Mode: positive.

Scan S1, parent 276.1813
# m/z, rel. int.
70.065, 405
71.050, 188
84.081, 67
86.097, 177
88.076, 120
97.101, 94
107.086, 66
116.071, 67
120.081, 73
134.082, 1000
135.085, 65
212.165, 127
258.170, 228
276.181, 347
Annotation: C13H26NO5+; most likely C13H25NO5 as [M+H]+. No structure assigned. tR 2.3 min.
Peak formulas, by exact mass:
  276.181 C13H26NO5+ (precursor)
  258.170 C13H24NO4+ loss of H2O
  212.165 C12H22NO2+ loss of CH2O2 + H2O
  134.082 C5H12NO3+ loss of C8H14O2
  120.081 C8H10N+ loss of C5H16O5
  116.071 C5H10NO2+ loss of C8H16O3
  107.086 C8H11+ loss of C5H15NO5
  97.101 C7H13+ loss of C6H13NO5
  88.076 C4H10NO+ loss of C9H16O4
  86.097 C5H12N+ loss of C8H14O5
  84.081 C5H10N+ loss of C8H16O5
  71.050 C4H7O+
  70.065 C4H8N+

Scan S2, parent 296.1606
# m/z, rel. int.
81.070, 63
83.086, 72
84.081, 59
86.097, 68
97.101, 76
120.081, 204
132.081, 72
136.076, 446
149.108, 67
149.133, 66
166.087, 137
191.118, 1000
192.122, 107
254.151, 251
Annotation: The ion is C14H22N3O4+. tR 1.6 min.
Peak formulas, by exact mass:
  254.151 C12H20N3O3+ loss of C2H2O
  191.118 C11H15N2O+ loss of C3H7NO3
  166.087 C9H12NO2+ loss of C5H10N2O2
  149.133 C11H17+ loss of C3H5N3O4
  149.108 C9H13N2+ loss of C5H9NO4
  136.076 C8H10NO+ loss of C6H12N2O3
  132.081 C9H10N+ loss of C5H12N2O4
  120.081 C8H10N+ loss of C6H12N2O4
  97.101 C7H13+ loss of C7H9N3O4
  86.097 C5H12N+
  84.081 C5H10N+
  83.086 C6H11+
  81.070 C6H9+

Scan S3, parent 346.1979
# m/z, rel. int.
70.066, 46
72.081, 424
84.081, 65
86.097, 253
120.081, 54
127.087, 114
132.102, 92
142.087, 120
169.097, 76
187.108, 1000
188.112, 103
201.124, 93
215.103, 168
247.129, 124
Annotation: C15H28N3O6+; most likely C15H27N3O6 as [M+H]+. No structure assigned. tR 2.2 min.
Structure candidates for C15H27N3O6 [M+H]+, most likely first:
  Val-Asp-Ile, CCC(C)C(NC(=O)C(CC(=O)O)NC(=O)C(N)C(C)C)C(=O)O 0.09
  Val-Asp-Leu, CC(C)CC(NC(=O)C(CC(=O)O)NC(=O)C(N)C(C)C)C(=O)O 0.07
  something else 0.84
Peak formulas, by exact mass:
  247.129 C10H19N2O5+ loss of C5H9NO
  215.103 C9H15N2O4+ loss of C6H13NO2
  201.124 C9H17N2O3+ loss of C6H11NO3
  187.108 C8H15N2O3+ loss of C7H13NO3
  169.097 C8H13N2O2+ loss of C7H15NO4
  142.087 C7H12NO2+
  132.102 C6H14NO2+
  127.087 C6H11N2O+
  120.081 C8H10N+
  86.097 C5H12N+
  84.081 C5H10N+
  72.081 C4H10N+
  70.066 C4H8N+

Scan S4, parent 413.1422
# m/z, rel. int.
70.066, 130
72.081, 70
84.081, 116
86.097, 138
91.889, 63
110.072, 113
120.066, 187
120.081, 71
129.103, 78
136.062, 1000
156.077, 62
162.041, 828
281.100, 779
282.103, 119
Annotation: C15H20N6O8, [M+H]+: N6-Threonylcarbamoyladenosine or an isomer (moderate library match). CC(O)C(NC(=O)Nc1ncnc2c1ncn2C1OC(CO)C(O)C1O)C(=O)O. tR 2.1 min.
Peak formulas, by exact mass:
  281.100 C10H13N6O4+ loss of C5H8O4
  162.041 C6H4N5O+
  136.062 C5H6N5+
  120.066 C4H10NO3+

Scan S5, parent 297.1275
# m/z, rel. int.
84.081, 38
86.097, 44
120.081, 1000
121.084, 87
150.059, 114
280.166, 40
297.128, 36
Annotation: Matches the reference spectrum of H-Phe-Met-OH. Formula C14H20N2O3S, ion [M+H]+, structure CSCCC(NC(=O)C(N)Cc1ccccc1)C(=O)O. tR 2.2 min.
Peak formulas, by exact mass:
  297.128 C14H21N2O3S+ (precursor)
  150.059 C5H12NO2S+ (piece *NC(CCSC)C(=O)O)
  120.081 C8H10N+ phenylalanine immonium
  86.097 C5H12N+
  84.081 C5H10N+

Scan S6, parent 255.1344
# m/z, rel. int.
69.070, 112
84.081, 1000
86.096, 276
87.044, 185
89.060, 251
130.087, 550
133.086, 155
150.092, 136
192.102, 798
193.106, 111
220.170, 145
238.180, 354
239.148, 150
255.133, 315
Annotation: C12H19N2O4+; most likely C12H18N2O4 as [M+H]+. No structure assigned. tR 2.1 min.
Structure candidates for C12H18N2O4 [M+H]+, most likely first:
  Pyridosine, Cc1cc(=O)c(O)cn1CCCCC(N)C(=O)O 0.26
  6-(2-acetyl-3-hydroxypyrrol-1-yl)-2-aminohexanoic acid, CC(=O)c1c(O)ccn1CCCCC(N)C(=O)O 0.03
  something else 0.71
Peak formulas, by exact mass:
  255.133 C12H19N2O4+ (precursor)
  192.102 C11H14NO2+ loss of CH5NO2
  150.092 C9H12NO+ loss of C3H7NO3
  133.086 C6H13O3+ loss of C6H6N2O
  130.087 C6H12NO2+ loss of C6H7NO2
  89.060 C4H9O2+ loss of C8H10N2O2
  87.044 C4H7O2+ loss of C8H12N2O2
  86.096 C5H12N+ loss of C7H7NO4
  84.081 C5H10N+ loss of C7H9NO4
  69.070 C5H9+ loss of C7H10N2O4

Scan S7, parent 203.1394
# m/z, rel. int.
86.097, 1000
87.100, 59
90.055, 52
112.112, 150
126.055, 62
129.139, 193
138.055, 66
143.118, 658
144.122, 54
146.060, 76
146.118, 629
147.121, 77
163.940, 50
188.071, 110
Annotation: C9H19N2O3+; most likely C9H18N2O3 as [M+H]+. No structure assigned. tR 1.9 min.
Structure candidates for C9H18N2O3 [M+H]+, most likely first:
  methyl (2S)-2-[(2-aminoacetyl)amino]-4-methylpentanoate, COC(=O)C(CC(C)C)NC(=O)CN 0.13
  methyl (2S,3S)-2-[(2-aminoacetyl)amino]-3-methylpentanoate, CCC(C)C(NC(=O)CN)C(=O)OC 0.06
  something else 0.81
Peak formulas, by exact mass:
  146.118 C7H16NO2+ loss of C2H3NO
  143.118 C7H15N2O+ loss of C2H4O2
  129.139 C7H17N2+ loss of C2H2O3
  126.055 C6H8NO2+ loss of C3H11NO
  112.112 C7H14N+ loss of C2H5NO3
  90.055 C3H8NO2+ loss of C6H11NO
  86.097 C5H12N+ loss of C4H7NO3

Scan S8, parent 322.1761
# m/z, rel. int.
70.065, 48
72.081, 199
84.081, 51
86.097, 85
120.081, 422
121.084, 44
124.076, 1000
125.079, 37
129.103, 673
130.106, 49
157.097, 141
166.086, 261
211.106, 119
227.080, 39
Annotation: C16H24N3O4+; most likely C16H23N3O4 as [M+H]+. No structure assigned. tR 2.4 min.
Peak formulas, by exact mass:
  166.086 C9H12NO2+ loss of C7H12N2O2
  157.097 C7H13N2O2+ loss of C9H11NO2
  129.103 C6H13N2O+ loss of C10H11NO3
  124.076 C7H10NO+ loss of C9H14N2O3
  120.081 C8H10N+
  86.097 C5H12N+
  84.081 C5H10N+
  72.081 C4H10N+
  70.065 C4H8N+

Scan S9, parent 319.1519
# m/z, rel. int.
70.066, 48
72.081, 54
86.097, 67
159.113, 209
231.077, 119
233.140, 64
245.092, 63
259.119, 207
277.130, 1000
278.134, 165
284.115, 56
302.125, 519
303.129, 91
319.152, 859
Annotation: Tentative composition C14H19N6O3+. tR 2.0 min.
Peak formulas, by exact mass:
  319.152 C14H19N6O3+ (precursor)
  302.125 C14H16N5O3+ loss of NH3
  284.115 C14H14N5O2+ loss of H2O + NH3
  277.130 C13H17N4O3+ loss of CH2N2
  259.119 C13H15N4O2+ loss of CH4N2O
  233.140 C12H17N4O+ loss of C2H2N2O2
  231.077 C12H11N2O3+ loss of C2H8N4
  159.113 C7H15N2O2+ loss of C7H4N4O
  86.097 C5H12N+
  72.081 C4H10N+
  70.066 C4H8N+

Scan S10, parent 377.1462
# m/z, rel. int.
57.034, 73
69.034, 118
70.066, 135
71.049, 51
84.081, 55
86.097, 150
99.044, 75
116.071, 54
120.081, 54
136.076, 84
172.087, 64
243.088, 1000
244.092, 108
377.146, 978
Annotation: Tentative: Riboflavin (C17H20N4O6, [M+H]+), Cc1cc2nc3c(=O)[nH]c(=O)nc-3n(CC(O)C(O)C(O)CO)c2cc1C, or a close isomer. tR 2.4 min.
Peak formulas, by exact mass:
  377.146 C17H21N4O6+ (precursor)
  243.088 C12H11N4O2+ loss of C5H10O4
  172.087 C10H10N3+
  99.044 C5H7O2+
  71.049 C4H7O+
  69.034 C4H5O+
  57.034 C3H5O+

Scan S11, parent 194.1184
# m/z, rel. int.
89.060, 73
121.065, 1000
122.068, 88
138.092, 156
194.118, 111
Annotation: C11H16NO2+; most likely C11H15NO2 as [M+H]+. No structure assigned. tR 2.4 min.
Structure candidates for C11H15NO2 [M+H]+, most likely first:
  N-[2-(4-hydroxyphenyl)ethyl]propanamide, CCC(=O)NCCc1ccc(O)cc1 0.47
  something else 0.53
Peak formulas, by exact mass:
  194.118 C11H16NO2+ (precursor)
  138.092 C8H12NO+ loss of C3H4O
  121.065 C8H9O+ loss of C3H7NO

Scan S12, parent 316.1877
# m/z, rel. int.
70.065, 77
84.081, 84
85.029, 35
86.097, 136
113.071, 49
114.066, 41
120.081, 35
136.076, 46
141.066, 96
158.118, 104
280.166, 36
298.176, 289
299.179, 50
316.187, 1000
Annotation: The ion is C14H26N3O5+. tR 2.3 min.
Peak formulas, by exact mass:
  316.187 C14H26N3O5+ (precursor)
  298.176 C14H24N3O4+ loss of H2O
  280.166 C14H22N3O3+ loss of 2 H2O
  158.118 C8H16NO2+ loss of C6H10N2O3
  141.066 C6H9N2O2+ loss of C8H17NO3
  136.076 C8H10NO+ loss of C6H16N2O4
  120.081 C8H10N+ loss of C6H16N2O5
  114.066 C4H8N3O+
  113.071 C5H9N2O+
  86.097 C5H12N+
  85.029 C4H5O2+
  84.081 C5H10N+
  70.065 C4H8N+

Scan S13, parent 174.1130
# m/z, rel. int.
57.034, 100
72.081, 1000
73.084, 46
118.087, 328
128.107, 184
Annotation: C8H16NO3+; most likely C8H15NO3 as [M+H]+. No structure assigned. Likely class: Carboxylic acids and derivatives. tR 2.0 min.
Structure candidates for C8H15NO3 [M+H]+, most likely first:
  3-methyl-2-(propanoylamino)butanoic acid, CCC(=O)NC(C(=O)O)C(C)C 0.31
  2-(propanoylamino)pentanoic acid, CCCC(NC(=O)CC)C(=O)O 0.08
  something else 0.61
Peak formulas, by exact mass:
  128.107 C7H14NO+ loss of CH2O2
  118.087 C5H12NO2+ loss of C3H4O
  72.081 C4H10N+ loss of C4H6O3
  57.034 C3H5O+ loss of C5H11NO2

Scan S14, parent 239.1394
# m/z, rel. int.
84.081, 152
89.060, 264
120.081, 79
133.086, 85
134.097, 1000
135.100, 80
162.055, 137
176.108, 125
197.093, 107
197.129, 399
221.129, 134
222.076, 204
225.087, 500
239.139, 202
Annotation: The ion is C12H19N2O3+. tR 2.3 min.
Peak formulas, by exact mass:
  239.139 C12H19N2O3+ (precursor)
  221.129 C12H17N2O2+ loss of H2O
  197.129 C10H17N2O2+ loss of C2H2O
  197.093 C9H13N2O3+ loss of C3H6
  176.108 C11H14NO+ loss of CH5NO2
  162.055 C9H8NO2+ loss of C3H11NO
  134.097 C9H12N+ loss of C3H7NO3
  120.081 C8H10N+ loss of C4H9NO3
  84.081 C5H10N+ loss of C7H9NO3

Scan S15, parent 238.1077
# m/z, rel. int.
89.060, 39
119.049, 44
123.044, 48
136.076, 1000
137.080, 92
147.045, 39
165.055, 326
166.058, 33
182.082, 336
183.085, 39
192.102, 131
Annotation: C12H15NO4, [M+H]+, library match (level 2). SMILES CCC(=O)NC(Cc1ccc(O)cc1)C(=O)O. tR 2.1 min.
Peak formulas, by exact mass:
  192.102 C11H14NO2+ loss of CH2O2
  182.082 C9H12NO3+ (piece *NC(Cc1ccc(O)cc1)C(=O)O)
  165.055 C9H9O3+ (piece *C(Cc1ccc(O)cc1)C(=O)O)
  147.045 C9H7O2+ loss of C3H9NO2
  136.076 C8H10NO+ tyrosine immonium
  123.044 C7H7O2+ loss of C5H9NO2
  119.049 C8H7O+ loss of C4H9NO3
  89.060 C4H9O2+ loss of C8H7NO2

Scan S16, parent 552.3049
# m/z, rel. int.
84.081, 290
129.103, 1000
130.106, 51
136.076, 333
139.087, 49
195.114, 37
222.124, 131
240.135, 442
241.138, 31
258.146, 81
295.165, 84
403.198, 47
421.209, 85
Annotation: C26H42N5O8+; most likely C26H41N5O8 as [M+H]+. No structure assigned. Likely class: Polypeptides. tR 2.0 min.
Structure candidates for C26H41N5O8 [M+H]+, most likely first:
  CCC(C)C(NC(=O)C(Cc1ccc(O)cc1)NC(=O)C(CCCCN)NC(=O)C(N)CCC(=O)O)C(=O)O (in silico) 0.06
  CC(C)CC(NC(=O)C(Cc1ccc(O)cc1)NC(=O)C(CCCCN)NC(=O)C(N)CCC(=O)O)C(=O)O (in silico) 0.05
  something else 0.89
Peak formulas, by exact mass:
  421.209 C20H29N4O6+ loss of C6H13NO2
  403.198 C20H27N4O5+ loss of C6H15NO3
  258.146 C11H20N3O4+
  240.135 C11H18N3O3+
  222.124 C11H16N3O2+
  139.087 C7H11N2O+
  136.076 C8H10NO+
  129.103 C6H13N2O+
  84.081 C5H10N+

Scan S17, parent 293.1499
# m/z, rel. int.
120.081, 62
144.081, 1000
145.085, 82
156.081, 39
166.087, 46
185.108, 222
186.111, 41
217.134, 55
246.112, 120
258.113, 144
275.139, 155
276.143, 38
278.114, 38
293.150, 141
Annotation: C15H21N2O4+; most likely C15H20N2O4 as [M+H]+. No structure assigned. tR 1.8 min.
Structure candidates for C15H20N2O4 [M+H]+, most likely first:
  2-[2-(1H-indol-3-yl)ethylamino]oxane-3,4,5-triol, OC1COC(NCCc2c[nH]c3ccccc23)C(O)C1O 0.08
  OCC(O)C(O)C(O)C1NCCc2c1[nH]c1ccccc21 (in silico) 0.08
  something else 0.84
Peak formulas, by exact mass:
  293.150 C15H21N2O4+ (precursor)
  275.139 C15H19N2O3+ loss of H2O
  258.113 C15H16NO3+ loss of H2O + NH3
  246.112 C14H16NO3+ loss of CH5NO
  217.134 C13H17N2O+ loss of C2H4O3
  185.108 C12H13N2+ loss of C3H8O4
  166.087 C9H12NO2+ loss of C6H9NO2
  144.081 C10H10N+ loss of C5H11NO4
  120.081 C8H10N+ loss of C7H11NO4

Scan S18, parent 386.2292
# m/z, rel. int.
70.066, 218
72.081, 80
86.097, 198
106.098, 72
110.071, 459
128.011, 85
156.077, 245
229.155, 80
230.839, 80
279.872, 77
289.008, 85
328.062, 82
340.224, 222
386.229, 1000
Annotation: Tentative composition C18H32N3O6+. tR 1.8 min.
Peak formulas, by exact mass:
  386.229 C18H32N3O6+ (precursor)
  340.224 C17H30N3O4+ loss of CH2O2
  229.155 C11H21N2O3+ loss of C7H11NO3
  156.077 C6H10N3O2+
  128.011 C5H4O4+•
  110.071 C5H8N3+
  106.098 C3H12N3O+
  86.097 C5H12N+
  72.081 C4H10N+
  70.066 C4H8N+

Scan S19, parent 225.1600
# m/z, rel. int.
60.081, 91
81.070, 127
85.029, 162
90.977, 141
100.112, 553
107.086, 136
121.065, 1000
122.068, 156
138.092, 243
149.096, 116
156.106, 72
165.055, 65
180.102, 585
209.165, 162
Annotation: The ion is C12H21N2O2+. Possibly formed in the source. tR 1.9 min.
Peak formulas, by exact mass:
  180.102 C10H14NO2+ loss of C2H7N
  149.096 C10H13O+ loss of C2H8N2O
  138.092 C8H12NO+ loss of C4H9NO
  121.065 C8H9O+ loss of C4H12N2O
  107.086 C8H11+ loss of C4H10N2O2
  100.112 C6H14N+ loss of C6H7NO2
  85.029 C4H5O2+ loss of C8H16N2
  81.070 C6H9+ loss of C6H12N2O2
  60.081 C3H10N+ loss of C9H11NO2

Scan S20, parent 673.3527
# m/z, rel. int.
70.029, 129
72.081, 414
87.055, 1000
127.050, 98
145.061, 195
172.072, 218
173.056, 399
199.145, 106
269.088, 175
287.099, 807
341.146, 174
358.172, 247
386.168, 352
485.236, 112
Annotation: C28H49N8O11+; most likely C28H48N8O11 as [M+H]+. No structure assigned. Likely class: Carboxylic acids and derivatives. tR 2.2 min.
Peak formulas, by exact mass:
  485.236 C20H33N6O8+ loss of C8H16N2O3
  199.145 C10H19N2O2+
  173.056 C6H9N2O4+
  172.072 C6H10N3O3+
  145.061 C5H9N2O3+
  127.050 C5H7N2O2+
  87.055 C3H7N2O+
  72.081 C4H10N+
  70.029 C3H4NO+

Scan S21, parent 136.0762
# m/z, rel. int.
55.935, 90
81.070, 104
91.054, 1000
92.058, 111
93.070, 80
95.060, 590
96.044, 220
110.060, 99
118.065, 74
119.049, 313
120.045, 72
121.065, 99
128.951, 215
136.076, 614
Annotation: The ion is C8H10NO+. Possibly formed in the source. tR 2.1 min.
Peak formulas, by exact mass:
  136.076 C8H10NO+ (precursor)
  120.045 C7H6NO+ loss of CH4
  119.049 C8H7O+ loss of NH3
  118.065 C8H8N+ loss of H2O
  110.060 C6H8NO+ loss of C2H2
  96.044 C5H6NO+ loss of C3H4
  93.070 C7H9+ loss of HNCO
  91.054 C7H7+ loss of CH3NO
  81.070 C6H9+ loss of C2HNO

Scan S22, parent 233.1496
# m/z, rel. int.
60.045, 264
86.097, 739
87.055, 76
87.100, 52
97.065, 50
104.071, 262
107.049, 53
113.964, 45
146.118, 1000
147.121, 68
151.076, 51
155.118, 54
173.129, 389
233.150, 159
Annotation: C10H21N2O4+; most likely C10H20N2O4 as [M+H]+. No structure assigned. tR 1.8 min.
Structure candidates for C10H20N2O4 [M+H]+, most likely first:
  CCC(C)C(NC(=O)C(N)CO)C(=O)OC (in silico) 0.12
  something else 0.88
Peak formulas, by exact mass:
  233.150 C10H21N2O4+ (precursor)
  173.129 C8H17N2O2+ loss of C2H4O2
  155.118 C8H15N2O+ loss of C2H6O3
  151.076 C9H11O2+ loss of CH10N2O2
  146.118 C7H16NO2+ loss of C3H5NO2
  107.049 C7H7O+ loss of C3H14N2O3
  104.071 C4H10NO2+ loss of C6H11NO2
  97.065 C6H9O+ loss of C4H12N2O3
  87.055 C3H7N2O+ loss of C7H14O3
  86.097 C5H12N+ loss of C5H9NO4
  60.045 C2H6NO+ loss of C8H15NO3

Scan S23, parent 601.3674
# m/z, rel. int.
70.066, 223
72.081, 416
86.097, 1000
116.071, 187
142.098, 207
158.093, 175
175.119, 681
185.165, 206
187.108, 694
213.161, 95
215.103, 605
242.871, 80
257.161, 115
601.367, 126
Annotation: The ion is C26H49N8O8+. tR 2.1 min.
Peak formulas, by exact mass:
  601.367 C26H49N8O8+ (precursor)
  257.161 C11H21N4O3+
  215.103 C9H15N2O4+
  213.161 C11H21N2O2+
  187.108 C8H15N2O3+
  185.165 C10H21N2O+
  175.119 C6H15N4O2+
  158.093 C6H12N3O2+
  142.098 C6H12N3O+
  116.071 C5H10NO2+
  86.097 C5H12N+
  72.081 C4H10N+
  70.066 C4H8N+

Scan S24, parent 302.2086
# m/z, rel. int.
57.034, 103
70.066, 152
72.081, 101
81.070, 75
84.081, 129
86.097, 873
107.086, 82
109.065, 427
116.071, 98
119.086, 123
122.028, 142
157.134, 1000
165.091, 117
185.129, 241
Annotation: C14H28N3O4+; most likely C14H27N3O4 as [M+H]+. No structure assigned. tR 2.0 min.
Structure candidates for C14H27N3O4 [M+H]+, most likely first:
  Ala-Ile-Val, CCC(C)C(NC(=O)C(C)N)C(=O)NC(C(=O)O)C(C)C 0.10
  Ala-Leu-Val, CC(C)CC(NC(=O)C(C)N)C(=O)NC(C(=O)O)C(C)C 0.05
  something else 0.85
Peak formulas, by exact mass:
  185.129 C9H17N2O2+ loss of C5H11NO2
  165.091 C10H13O2+ loss of C4H15N3O2
  157.134 C8H17N2O+ loss of C6H11NO3
  119.086 C9H11+ loss of C5H17N3O4
  116.071 C5H10NO2+ loss of C9H18N2O2
  109.065 C7H9O+ loss of C7H19N3O3
  107.086 C8H11+ loss of C6H17N3O4
  86.097 C5H12N+
  84.081 C5H10N+
  81.070 C6H9+
  72.081 C4H10N+
  70.066 C4H8N+
  57.034 C3H5O+

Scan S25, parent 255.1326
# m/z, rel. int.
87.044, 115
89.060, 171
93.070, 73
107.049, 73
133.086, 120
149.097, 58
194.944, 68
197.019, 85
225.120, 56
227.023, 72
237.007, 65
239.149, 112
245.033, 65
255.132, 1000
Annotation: C10H20N2NaO4+; most likely C10H20N2O4 as [M+Na]+. No structure assigned. Likely class: Carboxylic acids and derivatives. This ion alone may not settle the call. tR 1.8 min.
Peak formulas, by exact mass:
  255.132 C10H20N2NaO4+ (precursor)
  225.120 C9H18N2NaO3+ loss of CH2O
  133.086 C6H13O3+ loss of C4H7N2NaO
  107.049 C7H7O+ loss of C3H13N2NaO3
  93.070 C7H9+ loss of C3H11N2NaO4
  89.060 C4H9O2+ loss of C6H11N2NaO2
  87.044 C4H7O2+ loss of C6H13N2NaO2

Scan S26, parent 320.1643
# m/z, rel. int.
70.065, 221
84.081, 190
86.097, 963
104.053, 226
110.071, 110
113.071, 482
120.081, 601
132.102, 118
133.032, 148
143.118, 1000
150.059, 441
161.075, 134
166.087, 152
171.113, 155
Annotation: C13H26N3O4S+; most likely C13H25N3O4S as [M+H]+. No structure assigned. tR 2.2 min.
Peak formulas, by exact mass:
  171.113 C8H15N2O2+ loss of C5H11NO2S
  166.087 C9H12NO2+ loss of C4H14N2O2S
  161.075 C6H13N2OS+ loss of C7H13NO3
  150.059 C5H12NO2S+ loss of C8H14N2O2
  143.118 C7H15N2O+ loss of C6H11NO3S
  133.032 C5H9O2S+ loss of C8H17N3O2
  132.102 C6H14NO2+ loss of C7H12N2O2S
  120.081 C8H10N+
  113.071 C5H9N2O+
  110.071 C5H8N3+
  104.053 C4H10NS+
  86.097 C5H12N+
  84.081 C5H10N+
  70.065 C4H8N+

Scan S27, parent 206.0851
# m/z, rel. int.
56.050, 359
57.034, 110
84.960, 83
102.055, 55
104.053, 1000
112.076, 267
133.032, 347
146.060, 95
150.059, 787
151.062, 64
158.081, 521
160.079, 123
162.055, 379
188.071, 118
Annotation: Level 3: C8H15NO3S | [M+H]+ | S(C)CCC(NC(=O)CC)C(=O)O or isomer. tR 2.1 min.
Peak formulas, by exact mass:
  160.079 C7H14NOS+ loss of CH2O2
  158.081 C7H12NO3+ loss of CH4S
  150.059 C5H12NO2S+ loss of C3H4O
  133.032 C5H9O2S+ loss of C3H7NO
  112.076 C6H10NO+ loss of C2H6O2S
  104.053 C4H10NS+ loss of C4H6O3
  102.055 C4H8NO2+ loss of C4H8OS
  57.034 C3H5O+ loss of C5H11NO2S
  56.050 C3H6N+ loss of C5H10O3S

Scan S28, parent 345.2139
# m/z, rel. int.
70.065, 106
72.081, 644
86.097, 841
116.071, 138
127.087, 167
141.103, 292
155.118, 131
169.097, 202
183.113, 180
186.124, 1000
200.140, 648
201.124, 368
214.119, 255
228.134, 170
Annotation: C15H29N4O5+; most likely C15H28N4O5 as [M+H]+. No structure assigned. tR 2.1 min.
Peak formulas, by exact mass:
  228.134 C10H18N3O3+ loss of C5H11NO2
  214.119 C9H16N3O3+ loss of C6H13NO2
  201.124 C9H17N2O3+ loss of C6H12N2O2
  200.140 C9H18N3O2+ loss of C6H11NO3
  186.124 C8H16N3O2+ loss of C7H13NO3
  183.113 C9H15N2O2+ loss of C6H14N2O3
  169.097 C8H13N2O2+ loss of C7H16N2O3
  155.118 C8H15N2O+ loss of C7H14N2O4
  141.103 C7H13N2O+
  127.087 C6H11N2O+
  116.071 C5H10NO2+
  86.097 C5H12N+
  72.081 C4H10N+
  70.065 C4H8N+

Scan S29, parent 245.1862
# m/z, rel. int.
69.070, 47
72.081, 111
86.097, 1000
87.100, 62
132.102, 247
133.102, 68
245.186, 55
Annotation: [M+H]+, C12H24N2O3, CCC(C)C(NC(=O)C(N)CC(C)C)C(=O)O, H-Leu-Ile-OH [level 2] Stereochemistry is not determined. tR 2.5 min.
Peak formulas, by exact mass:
  245.186 C12H25N2O3+ (precursor)
  133.102 C10H13+ loss of C2H12N2O3
  132.102 C6H14NO2+ loss of C6H11NO
  86.097 C5H12N+ loss of C7H13NO3
  72.081 C4H10N+ loss of C8H15NO3
  69.070 C5H9+ loss of C7H16N2O3

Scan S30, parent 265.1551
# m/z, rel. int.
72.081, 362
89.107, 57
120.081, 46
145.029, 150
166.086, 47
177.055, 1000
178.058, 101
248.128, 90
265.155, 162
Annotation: Tentative: Feruloylputrescine (C14H20N2O3, [M+H]+), COc1cc(C=CC(=O)NCCCCN)ccc1O, or a close isomer. tR 2.0 min.
Peak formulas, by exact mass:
  265.155 C14H21N2O3+ (precursor)
  248.128 C14H18NO3+ loss of NH3
  177.055 C10H9O3+ loss of C4H12N2
  145.029 C9H5O2+ loss of C5H16N2O
  89.107 C4H13N2+ loss of C10H8O3
  72.081 C4H10N+ loss of C10H11NO3

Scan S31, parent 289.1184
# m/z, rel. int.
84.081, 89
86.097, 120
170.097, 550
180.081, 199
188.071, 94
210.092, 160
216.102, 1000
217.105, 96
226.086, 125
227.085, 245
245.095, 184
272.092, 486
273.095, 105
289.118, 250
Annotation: The ion is C15H17N2O4+. tR 2.4 min.
Peak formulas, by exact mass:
  289.118 C15H17N2O4+ (precursor)
  272.092 C15H14NO4+ loss of NH3
  226.086 C14H12NO2+ loss of CH5NO2
  216.102 C13H14NO2+ loss of C2H3NO2
  210.092 C14H12NO+ loss of CH5NO3
  188.071 C11H10NO2+ loss of C4H7NO2
  180.081 C13H10N+ loss of C2H7NO4
  170.097 C12H12N+ loss of C3H5NO4
  86.097 C5H12N+
  84.081 C5H10N+

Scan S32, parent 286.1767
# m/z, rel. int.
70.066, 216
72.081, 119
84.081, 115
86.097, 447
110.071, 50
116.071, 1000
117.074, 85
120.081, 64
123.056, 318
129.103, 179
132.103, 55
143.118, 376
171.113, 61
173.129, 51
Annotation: C13H24N3O4+; most likely C13H23N3O4 as [M+H]+. No structure assigned. tR 2.0 min.
Structure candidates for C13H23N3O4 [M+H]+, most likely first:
  Gly-Ile-Pro, CCC(C)C(NC(=O)CN)C(=O)N1CCCC1C(=O)O 0.50
  Gly-Leu-Pro, CC(C)CC(NC(=O)CN)C(=O)N1CCCC1C(=O)O 0.07
  something else 0.43
Peak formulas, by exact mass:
  173.129 C8H17N2O2+ loss of C5H7NO2
  171.113 C8H15N2O2+ loss of C5H9NO2
  143.118 C7H15N2O+ loss of C6H9NO3
  132.103 C6H14NO2+ loss of C7H10N2O2
  129.103 C6H13N2O+ loss of C7H11NO3
  123.056 C6H7N2O+ loss of C7H17NO3
  120.081 C8H10N+ loss of C5H14N2O4
  116.071 C5H10NO2+ loss of C8H14N2O2
  110.071 C5H8N3+ loss of C8H16O4
  86.097 C5H12N+
  84.081 C5H10N+
  72.081 C4H10N+
  70.066 C4H8N+

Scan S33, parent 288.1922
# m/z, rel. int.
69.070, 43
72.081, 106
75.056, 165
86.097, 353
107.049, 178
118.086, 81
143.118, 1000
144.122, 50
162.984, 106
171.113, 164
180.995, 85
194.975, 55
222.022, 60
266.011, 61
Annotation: C13H26N3O4+; most likely C13H25N3O4 as [M+H]+. No structure assigned. tR 1.9 min.
Structure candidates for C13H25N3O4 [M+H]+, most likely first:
  Gly-Ile-Val, CCC(C)C(NC(=O)CN)C(=O)NC(C(=O)O)C(C)C 0.31
  Gly-Leu-Val, CC(C)CC(NC(=O)CN)C(=O)NC(C(=O)O)C(C)C 0.03
  something else 0.66
Peak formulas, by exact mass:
  171.113 C8H15N2O2+ loss of C5H11NO2
  143.118 C7H15N2O+ loss of C6H11NO3
  118.086 C5H12NO2+ loss of C8H14N2O2
  107.049 C7H7O+ loss of C6H19N3O3
  86.097 C5H12N+
  75.056 C2H7N2O+
  72.081 C4H10N+
  69.070 C5H9+

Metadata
Species: Homo sapiens
Acquired on: Q Exactive
Preparation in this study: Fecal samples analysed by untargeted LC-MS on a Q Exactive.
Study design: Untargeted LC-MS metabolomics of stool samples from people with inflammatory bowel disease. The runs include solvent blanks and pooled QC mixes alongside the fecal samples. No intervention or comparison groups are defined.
Material: feces
Clinical group: inflammatory bowel disease
Project: IBD Stool Samples Metabolomics
Accession: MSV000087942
